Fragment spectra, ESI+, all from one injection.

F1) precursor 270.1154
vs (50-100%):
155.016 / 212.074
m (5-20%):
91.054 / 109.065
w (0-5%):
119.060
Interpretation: C13H20NO3S+; most likely C13H19NO3S as [M+H]+. No structure assigned. Retention 3.9 min.
Peaks: 91.054 C7H7+; 109.065 C7H9O+; 155.016 C7H7O2S+; 212.074 C10H14NO2S+ loss of C3H6O

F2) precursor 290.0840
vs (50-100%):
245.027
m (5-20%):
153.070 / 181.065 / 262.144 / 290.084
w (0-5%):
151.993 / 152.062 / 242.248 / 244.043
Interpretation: Best ion formula, uncertain: C15H16NO3S+. Retention 4.0 min.
Peaks: 153.070 C12H9+; 181.065 C13H9O+; 245.027 C13H9O3S+ loss of C2H7N; 290.084 precursor

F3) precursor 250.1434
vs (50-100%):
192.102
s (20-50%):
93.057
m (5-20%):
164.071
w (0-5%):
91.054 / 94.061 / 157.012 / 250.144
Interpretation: The ion is C14H20NO3+. Retention 4.1 min.
Peaks: 93.057 C6H7N+•; 164.071 C9H10NO2+ loss of C5H10O; 192.102 C11H14NO2+ loss of C3H6O; 250.144 precursor

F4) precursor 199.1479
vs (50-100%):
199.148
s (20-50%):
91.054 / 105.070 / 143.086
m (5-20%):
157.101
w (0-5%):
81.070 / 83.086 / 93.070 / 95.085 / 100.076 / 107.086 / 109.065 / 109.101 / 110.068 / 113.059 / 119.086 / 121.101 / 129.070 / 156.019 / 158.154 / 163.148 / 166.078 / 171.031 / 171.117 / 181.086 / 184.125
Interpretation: Best ion formula, uncertain: C15H19+. Possibly formed in the source. Retention 4.1 min.
Peaks: 81.070 C6H9+; 83.086 C6H11+; 91.054 C7H7+; 95.085 C7H11+; 105.070 C8H9+ loss of C7H10; 107.086 C8H11+ loss of C7H8; 119.086 C9H11+ loss of C6H8; 121.101 C9H13+ loss of C6H6; 129.070 C10H9+ loss of C5H10; 143.086 C11H11+ loss of C4H8; 157.101 C12H13+ loss of C3H6; 171.117 C13H15+ loss of C2H4; 199.148 precursor

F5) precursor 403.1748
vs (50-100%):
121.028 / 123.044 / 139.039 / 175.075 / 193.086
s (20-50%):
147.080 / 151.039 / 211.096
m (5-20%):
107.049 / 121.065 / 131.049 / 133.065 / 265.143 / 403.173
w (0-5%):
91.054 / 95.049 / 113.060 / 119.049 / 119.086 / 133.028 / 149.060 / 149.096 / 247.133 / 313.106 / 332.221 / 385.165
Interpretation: C22H27O7+; most likely C22H26O7 as [M+H]+. No structure assigned. Retention 4.1 min.
Peaks: 107.049 C7H7O+; 121.028 C7H5O2+; 121.065 C8H9O+; 123.044 C7H7O2+; 131.049 C9H7O+; 133.065 C9H9O+; 139.039 C7H7O3+; 147.080 C10H11O+; 149.096 C10H13O+; 151.039 C8H7O3+; 175.075 C11H11O2+; 193.086 C11H13O3+; 211.096 C11H15O4+; 265.143 C15H21O4+; 403.173 precursor

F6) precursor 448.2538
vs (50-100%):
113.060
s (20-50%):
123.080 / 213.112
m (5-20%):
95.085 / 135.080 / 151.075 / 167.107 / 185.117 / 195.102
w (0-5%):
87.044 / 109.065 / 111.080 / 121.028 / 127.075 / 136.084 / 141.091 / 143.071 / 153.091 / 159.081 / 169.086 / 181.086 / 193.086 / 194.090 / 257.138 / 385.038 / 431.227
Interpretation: C21H38NO9+; most likely C21H34O9 as [M+NH4]+. No structure assigned. Retention 4.1 min.
Peaks: 95.085 C7H11+; 113.060 C6H9O2+; 123.080 C8H11O+; 135.080 C9H11O+; 151.075 C9H11O2+; 167.107 C10H15O2+; 181.086 C10H13O3+; 185.117 C10H17O3+; 195.102 C11H15O3+; 213.112 C11H17O4+

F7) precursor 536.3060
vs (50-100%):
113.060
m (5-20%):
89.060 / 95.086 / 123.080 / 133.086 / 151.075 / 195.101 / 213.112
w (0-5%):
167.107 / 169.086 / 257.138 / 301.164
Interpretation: C25H46NO11+; most likely C25H42O11 as [M+NH4]+. No structure assigned. Retention 4.1 min.
Peaks: 89.060 C4H9O2+; 95.086 C7H11+; 113.060 C6H9O2+; 123.080 C8H11O+; 133.086 C6H13O3+; 151.075 C9H11O2+; 195.101 C11H15O3+; 213.112 C11H17O4+; 301.164 C15H25O6+

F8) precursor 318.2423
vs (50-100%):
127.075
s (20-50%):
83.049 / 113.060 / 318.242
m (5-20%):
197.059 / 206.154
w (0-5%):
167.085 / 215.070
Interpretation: The ion is C20H32NO2+. Retention 4.2 min.
Peaks: 83.049 C5H7O+; 113.060 C6H9O2+; 127.075 C7H11O2+; 206.154 C13H20NO+; 318.242 precursor

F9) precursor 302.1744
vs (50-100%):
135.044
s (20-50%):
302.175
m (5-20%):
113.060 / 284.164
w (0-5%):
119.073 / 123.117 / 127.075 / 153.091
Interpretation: The ion is C18H24NO3+. Retention 4.3 min.
Peaks: 113.060 C6H9O2+; 135.044 C8H7O2+; 284.164 C18H22NO2+ loss of H2O; 302.175 precursor

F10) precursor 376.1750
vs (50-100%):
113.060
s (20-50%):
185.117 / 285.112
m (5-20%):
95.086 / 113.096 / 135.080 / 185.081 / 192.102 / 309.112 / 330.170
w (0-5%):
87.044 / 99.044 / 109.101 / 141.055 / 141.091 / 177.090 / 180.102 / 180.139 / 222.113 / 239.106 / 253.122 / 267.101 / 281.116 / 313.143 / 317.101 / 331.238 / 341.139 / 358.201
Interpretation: The ion is C20H26NO6+. Retention 4.3 min.
Peaks: 95.086 C7H11+; 109.101 C8H13+; 113.060 C6H9O2+; 113.096 C7H13O+; 135.080 C9H11O+; 185.081 C9H13O4+; 185.117 C10H17O3+; 192.102 C11H14NO2+; 253.122 C17H17O2+; 281.116 C18H17O3+ loss of C2H9NO3; 285.112 C17H17O4+ loss of C3H9NO2; 309.112 C19H17O4+ loss of CH9NO2; 330.170 C19H24NO4+ loss of CH2O2

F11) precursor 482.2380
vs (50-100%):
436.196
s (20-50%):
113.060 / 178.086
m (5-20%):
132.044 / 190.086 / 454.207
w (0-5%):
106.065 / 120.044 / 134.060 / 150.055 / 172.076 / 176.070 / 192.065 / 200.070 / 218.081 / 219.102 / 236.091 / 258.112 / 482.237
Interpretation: The ion is C24H36NO9+. Retention 4.4 min.
Peaks: 113.060 C6H9O2+; 132.044 C8H6NO+; 150.055 C8H8NO2+; 178.086 C10H12NO2+; 190.086 C11H12NO2+; 436.196 C22H30NO8+ loss of C2H6O; 454.207 C22H32NO9+ loss of C2H4; 482.237 precursor

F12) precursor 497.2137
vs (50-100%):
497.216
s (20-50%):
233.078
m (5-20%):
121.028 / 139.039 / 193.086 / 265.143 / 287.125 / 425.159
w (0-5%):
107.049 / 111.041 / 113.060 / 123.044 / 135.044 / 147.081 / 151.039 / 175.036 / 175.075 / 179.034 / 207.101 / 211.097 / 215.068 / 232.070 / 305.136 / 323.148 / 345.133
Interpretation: C26H34NaO8+; most likely C26H34O8 as [M+Na]+. No structure assigned. Retention 4.4 min.
Peaks: 121.028 C7H5O2+; 123.044 C7H7O2+; 135.044 C8H7O2+; 139.039 C7H7O3+; 151.039 C8H7O3+; 175.075 C11H11O2+; 193.086 C11H13O3+; 232.070 C11H13NaO4+•; 233.078 C11H14NaO4+; 265.143 C15H21O4+; 287.125 C15H20NaO4+; 305.136 C15H22NaO5+; 497.216 precursor

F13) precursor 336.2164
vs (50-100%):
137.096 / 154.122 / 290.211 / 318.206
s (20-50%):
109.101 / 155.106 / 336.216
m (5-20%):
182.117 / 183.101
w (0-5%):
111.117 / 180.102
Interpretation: The ion is C19H30NO4+. Retention 4.4 min.
Peaks: 109.101 C8H13+; 137.096 C9H13O+; 154.122 C9H16NO+; 155.106 C9H15O2+; 182.117 C10H16NO2+; 183.101 C10H15O3+; 290.211 C18H28NO2+ loss of CH2O2; 318.206 C19H28NO3+ loss of H2O; 336.216 precursor

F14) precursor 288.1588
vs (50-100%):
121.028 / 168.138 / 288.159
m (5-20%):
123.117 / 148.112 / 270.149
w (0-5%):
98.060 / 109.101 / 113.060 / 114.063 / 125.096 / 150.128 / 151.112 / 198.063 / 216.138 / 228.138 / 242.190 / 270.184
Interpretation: C17H22NO3+; most likely C17H21NO3 as [M+H]+. No structure assigned. Retention 4.4 min.
Peaks: 121.028 C7H5O2+; 123.117 C9H15+; 148.112 C10H14N+; 151.112 C10H15O+; 168.138 C10H18NO+; 270.149 C17H20NO2+ loss of H2O; 288.159 precursor

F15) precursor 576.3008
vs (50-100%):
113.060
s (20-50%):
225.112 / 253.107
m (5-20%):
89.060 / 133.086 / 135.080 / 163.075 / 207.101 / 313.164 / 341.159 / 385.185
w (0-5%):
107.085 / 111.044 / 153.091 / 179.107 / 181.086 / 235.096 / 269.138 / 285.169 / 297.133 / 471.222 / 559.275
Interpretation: C27H46NO12+; most likely C27H42O12 as [M+NH4]+. No structure assigned. Retention 4.4 min.
Peaks: 89.060 C4H9O2+; 113.060 C6H9O2+; 133.086 C6H13O3+; 135.080 C9H11O+; 163.075 C10H11O2+; 179.107 C11H15O2+; 207.101 C12H15O3+; 225.112 C12H17O4+; 253.107 C13H17O5+; 313.164 C16H25O6+; 341.159 C17H25O7+; 385.185 C19H29O8+

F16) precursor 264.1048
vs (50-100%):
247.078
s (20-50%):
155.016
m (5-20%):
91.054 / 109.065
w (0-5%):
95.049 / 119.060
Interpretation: The ion is C14H18NO2S+. Retention 4.5 min.
Peaks: 91.054 C7H7+; 109.065 C7H9O+; 155.016 C7H7O2S+; 247.078 C14H15O2S+ loss of NH3

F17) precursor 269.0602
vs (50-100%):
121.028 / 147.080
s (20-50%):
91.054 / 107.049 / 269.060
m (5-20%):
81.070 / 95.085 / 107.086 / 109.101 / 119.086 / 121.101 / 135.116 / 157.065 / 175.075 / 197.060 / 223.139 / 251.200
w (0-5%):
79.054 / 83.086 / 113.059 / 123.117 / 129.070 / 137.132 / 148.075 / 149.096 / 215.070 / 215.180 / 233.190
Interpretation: The ion is C14H14NaO2S+. This ion alone may not settle the call. Retention 4.5 min.
Peaks: 81.070 C6H9+; 91.054 C7H7+; 95.085 C7H11+; 107.049 C7H7O+; 107.086 C8H11+; 113.059 C6H9O2+; 119.086 C9H11+; 121.028 C7H5O2+; 129.070 C10H9+; 147.080 C10H11O+; 149.096 C10H13O+; 157.065 C11H9O+; 175.075 C11H11O2+ loss of C3H3NaS; 269.060 precursor

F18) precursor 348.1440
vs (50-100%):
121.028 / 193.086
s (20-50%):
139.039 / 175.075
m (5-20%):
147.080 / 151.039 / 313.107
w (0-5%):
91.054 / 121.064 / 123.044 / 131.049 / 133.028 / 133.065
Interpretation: The ion is C18H22NO6+. Likely class: Benzene and substituted derivatives. Retention 4.5 min.
Peaks: 121.028 C7H5O2+; 139.039 C7H7O3+; 147.080 C10H11O+; 151.039 C8H7O3+; 175.075 C11H11O2+; 193.086 C11H13O3+; 313.107 C18H17O5+ loss of H2O + NH3

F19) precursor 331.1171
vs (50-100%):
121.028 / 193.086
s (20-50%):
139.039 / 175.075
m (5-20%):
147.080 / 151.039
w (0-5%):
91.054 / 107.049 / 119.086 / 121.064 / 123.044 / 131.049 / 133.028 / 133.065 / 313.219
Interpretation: C18H19O6+; most likely C18H18O6 as [M+H]+. No structure assigned. Retention 4.5 min.
Candidates for C18H18O6 [M+H]+, with the chance of each: 3-(2-hydroxybenzoyl)oxybutyl 2-hydroxybenzoate, CC(CCOC(=O)c1ccccc1O)OC(=O)c1ccccc1O: 5%; 2-[1-(2-carboxyphenoxy)butoxy]benzoic acid, CCCC(Oc1ccccc1C(=O)O)Oc1ccccc1C(=O)O: 5%; none of these: 90%
Peaks: 121.028 C7H5O2+; 123.044 C7H7O2+; 139.039 C7H7O3+; 147.080 C10H11O+; 151.039 C8H7O3+; 175.075 C11H11O2+; 193.086 C11H13O3+

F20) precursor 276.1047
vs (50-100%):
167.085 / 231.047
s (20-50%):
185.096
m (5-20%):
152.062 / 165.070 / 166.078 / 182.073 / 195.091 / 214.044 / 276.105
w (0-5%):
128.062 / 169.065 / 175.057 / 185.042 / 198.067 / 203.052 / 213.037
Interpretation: The ion is C15H18NO2S+. Retention 4.5 min.
Peaks: 152.062 C12H8+•; 165.070 C13H9+; 167.085 C13H11+; 182.073 C13H10O+•; 185.096 C13H13O+ loss of C2H5NOS; 231.047 C13H11O2S+ loss of C2H7N; 276.105 precursor

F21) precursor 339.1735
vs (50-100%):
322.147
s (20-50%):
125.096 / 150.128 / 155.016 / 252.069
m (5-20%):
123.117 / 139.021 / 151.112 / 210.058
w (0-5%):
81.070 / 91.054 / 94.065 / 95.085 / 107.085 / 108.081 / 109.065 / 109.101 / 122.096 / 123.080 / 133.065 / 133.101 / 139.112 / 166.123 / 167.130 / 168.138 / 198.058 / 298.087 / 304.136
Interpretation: Best ion formula, uncertain: C17H27N2O3S+. Retention 4.6 min.
Peaks: 95.085 C7H11+; 107.085 C8H11+; 109.065 C7H9O+; 123.117 C9H15+; 125.096 C8H13O+; 139.021 C7H7OS+; 150.128 C10H16N+; 151.112 C10H15O+; 155.016 C7H7O2S+; 210.058 C10H12NO2S+; 252.069 C12H14NO3S+ loss of C5H13N; 322.147 C17H24NO3S+ loss of NH3

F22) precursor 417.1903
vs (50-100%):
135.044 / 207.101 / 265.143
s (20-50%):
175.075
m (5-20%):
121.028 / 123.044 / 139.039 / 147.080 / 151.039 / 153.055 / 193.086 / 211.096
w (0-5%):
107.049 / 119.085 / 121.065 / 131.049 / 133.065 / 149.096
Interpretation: C23H29O7+; most likely C23H28O7 as [M+H]+. No structure assigned. Retention 4.6 min.
Peaks: 121.028 C7H5O2+; 123.044 C7H7O2+; 135.044 C8H7O2+; 139.039 C7H7O3+; 147.080 C10H11O+; 151.039 C8H7O3+; 153.055 C8H9O3+; 175.075 C11H11O2+; 193.086 C11H13O3+; 207.101 C12H15O3+; 211.096 C11H15O4+; 265.143 C15H21O4+

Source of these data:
Source: Homo sapiens
Instrument: Q Exactive
Sample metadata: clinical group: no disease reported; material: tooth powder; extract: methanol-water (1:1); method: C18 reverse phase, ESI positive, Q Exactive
Dataset: phase2 1000 teeth
